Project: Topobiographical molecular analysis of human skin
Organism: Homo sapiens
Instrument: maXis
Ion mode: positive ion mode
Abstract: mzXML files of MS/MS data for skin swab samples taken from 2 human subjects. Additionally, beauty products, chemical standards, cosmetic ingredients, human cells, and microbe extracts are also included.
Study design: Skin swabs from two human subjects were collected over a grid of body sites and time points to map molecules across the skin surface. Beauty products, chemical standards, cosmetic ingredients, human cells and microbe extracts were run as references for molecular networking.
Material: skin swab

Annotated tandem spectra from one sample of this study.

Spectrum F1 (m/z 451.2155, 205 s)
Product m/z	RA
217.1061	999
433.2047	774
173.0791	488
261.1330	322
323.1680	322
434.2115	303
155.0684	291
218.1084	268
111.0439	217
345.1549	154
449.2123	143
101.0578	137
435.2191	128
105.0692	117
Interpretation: Likely formula C20H34O11 ([M+H]+, ion C20H35O11+). Class: Carboxylic acids and derivatives. (p = 0.92).
Structure candidates for C20H34O11 [M+H]+, most likely first: O=C(O)CCCCC(=O)OCCOCCOC(=O)CCCCC(=O)OCCOCCO (in silico), p=6%; O=C(CCCCC(=O)OCCOCCOC(=O)CCCCC(=O)OCCO)OCCO (in silico), p=4%; none of these, p=90%
Fragment ions: m/z 433.2047 C20H33O10+; m/z 345.1549 C16H25O8+; m/z 323.1680 C14H27O8+; m/z 261.1330 C12H21O6+; m/z 217.1061 C10H17O5+; m/z 173.0791 C8H13O4+; m/z 155.0684 C8H11O3+; m/z 111.0439 C6H7O2+; m/z 105.0692 C8H9+; m/z 101.0578 C5H9O2+

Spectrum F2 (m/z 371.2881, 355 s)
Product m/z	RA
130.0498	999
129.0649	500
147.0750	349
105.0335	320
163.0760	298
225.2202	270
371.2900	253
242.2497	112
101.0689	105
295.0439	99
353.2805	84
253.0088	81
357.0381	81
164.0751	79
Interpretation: Composition C20H39N2O4+; not identified further. (p = 0.94).
Fragment ions: m/z 371.2900 precursor; m/z 353.2805 C20H37N2O3+; m/z 225.2202 C15H29O+; m/z 163.0760 C10H11O2+; m/z 147.0750 C5H11N2O3+; m/z 130.0498 C5H8NO3+; m/z 129.0649 C5H9N2O2+; m/z 105.0335 C7H5O+; m/z 101.0689 C4H9N2O+

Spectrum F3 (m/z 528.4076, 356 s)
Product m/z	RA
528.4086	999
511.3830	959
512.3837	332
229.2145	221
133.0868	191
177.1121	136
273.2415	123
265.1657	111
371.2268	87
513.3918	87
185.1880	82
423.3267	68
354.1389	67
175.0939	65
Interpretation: Likely formula C26H54O9 ([M+NH4]+, ion C26H58NO9+). Class: Organooxygen compounds. (p = 0.95).
Structure candidates for C26H54O9 [M+NH4]+, most likely first: CCCCCCCCCCOCCOCCOCCOCCOCCOCCOCCOCCO, p=48%; CC(C)CCCCCCCOCCOCCOCCOCCOCCOCCOCCOCCO, p=5%; CCCCCC(CCC)COCCOCCOCCOCCOCCOCCOCCOCCO, p=4%; none of these, p=43%
Fragment ions: m/z 528.4086 precursor; m/z 511.3830 C26H55O9+; m/z 423.3267 C22H47O7+; m/z 371.2268 C16H35O9+; m/z 273.2415 C16H33O3+; m/z 229.2145 C14H29O2+; m/z 185.1880 C12H25O+; m/z 177.1121 C8H17O4+; m/z 175.0939 C8H15O4+; m/z 133.0868 C6H13O3+

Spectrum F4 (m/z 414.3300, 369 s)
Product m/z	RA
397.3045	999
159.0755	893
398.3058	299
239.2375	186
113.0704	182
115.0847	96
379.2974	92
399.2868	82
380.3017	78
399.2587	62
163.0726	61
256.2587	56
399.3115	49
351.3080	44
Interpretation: Likely formula C22H43N3O4 ([M+H]+, ion C22H44N3O4+). Class: Carboxylic acids and derivatives. (p = 0.92).
Structure candidates for C22H43N3O4 [M+H]+, most likely first: Citrulline-C16:0, CCCCCCCCCCCCCCCC(=O)NC(CCCNC(N)=O)C(=O)O (in silico), p=17%; none of these, p=83%
Fragment ions: m/z 397.3045 C22H41N2O4+; m/z 379.2974 C22H39N2O3+; m/z 239.2375 C16H31O+; m/z 159.0755 C6H11N2O3+; m/z 115.0847 C5H11N2O+; m/z 113.0704 C5H9N2O+

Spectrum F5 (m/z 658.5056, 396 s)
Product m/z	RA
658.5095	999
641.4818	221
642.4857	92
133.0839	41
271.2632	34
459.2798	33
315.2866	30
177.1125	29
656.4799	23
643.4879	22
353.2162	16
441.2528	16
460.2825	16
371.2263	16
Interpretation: Likely formula C33H68O11 ([M+NH4]+, ion C33H72NO11+). Class: Organooxygen compounds. (p = 0.93).
Structure candidates for C33H68O11 [M+NH4]+, most likely first: C13-Alcohol-10-ethoxylate, CCCCCCCCCCCCCOCCOCCOCCOCCOCCOCCOCCOCCOCCOCCO, p=41%; CC(C)CCCCCCCCCCOCCOCCOCCOCCOCCOCCOCCOCCOCCOCCO, p=11%; none of these, p=48%
Fragment ions: m/z 658.5095 precursor; m/z 641.4818 C33H69O11+; m/z 459.2798 C20H43O11+; m/z 371.2263 C16H35O9+; m/z 353.2162 C16H33O8+; m/z 315.2866 C19H39O3+; m/z 271.2632 C17H35O2+; m/z 177.1125 C8H17O4+; m/z 133.0839 C6H13O3+

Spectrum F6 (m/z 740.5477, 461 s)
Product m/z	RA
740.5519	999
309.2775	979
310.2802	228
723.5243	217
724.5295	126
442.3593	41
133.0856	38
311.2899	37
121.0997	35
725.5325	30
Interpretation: Likely formula C38H74O12 ([M+NH4]+, ion C38H78NO12+). Class: Fatty Acyls. (p = 0.91).
Structure candidates for C38H74O12 [M+NH4]+, most likely first: CCCCCCCCC=CCCCCCCCC(=O)OCCOCCOCCOCCOCCOCCOCCOCCOCCOCCO (in silico), p=19%; none of these, p=81%
Fragment ions: m/z 740.5519 precursor; m/z 723.5243 C38H75O12+; m/z 309.2775 C20H37O2+

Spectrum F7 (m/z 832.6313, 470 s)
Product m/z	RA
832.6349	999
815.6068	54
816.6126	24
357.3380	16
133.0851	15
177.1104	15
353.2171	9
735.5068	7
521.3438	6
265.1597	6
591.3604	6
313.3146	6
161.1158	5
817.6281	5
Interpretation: Composition C42H90NO14+; not identified further. Class: Organooxygen compounds. (p = 0.97).
Fragment ions: m/z 832.6349 precursor; m/z 815.6068 C42H87O14+; m/z 591.3604 C26H55O14+; m/z 353.2171 C16H33O8+; m/z 265.1597 C19H21O+; m/z 177.1104 C8H17O4+; m/z 161.1158 C8H17O3+; m/z 133.0851 C6H13O3+

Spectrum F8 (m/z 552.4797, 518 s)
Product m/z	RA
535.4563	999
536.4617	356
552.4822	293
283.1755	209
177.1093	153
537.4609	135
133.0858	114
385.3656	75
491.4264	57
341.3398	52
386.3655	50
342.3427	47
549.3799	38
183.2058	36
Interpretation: Likely formula C30H62O7 ([M+NH4]+, ion C30H66NO7+). Class: Organooxygen compounds. (p = 0.92).
Structure candidates for C30H62O7 [M+NH4]+, most likely first: CCCCCCCCCCCCCCCCCCOCCOCCOCCOCCOCCOCCO, p=49%; none of these, p=51%
Fragment ions: m/z 552.4822 precursor; m/z 535.4563 C30H63O7+; m/z 491.4264 C28H59O6+; m/z 283.1755 C12H27O7+
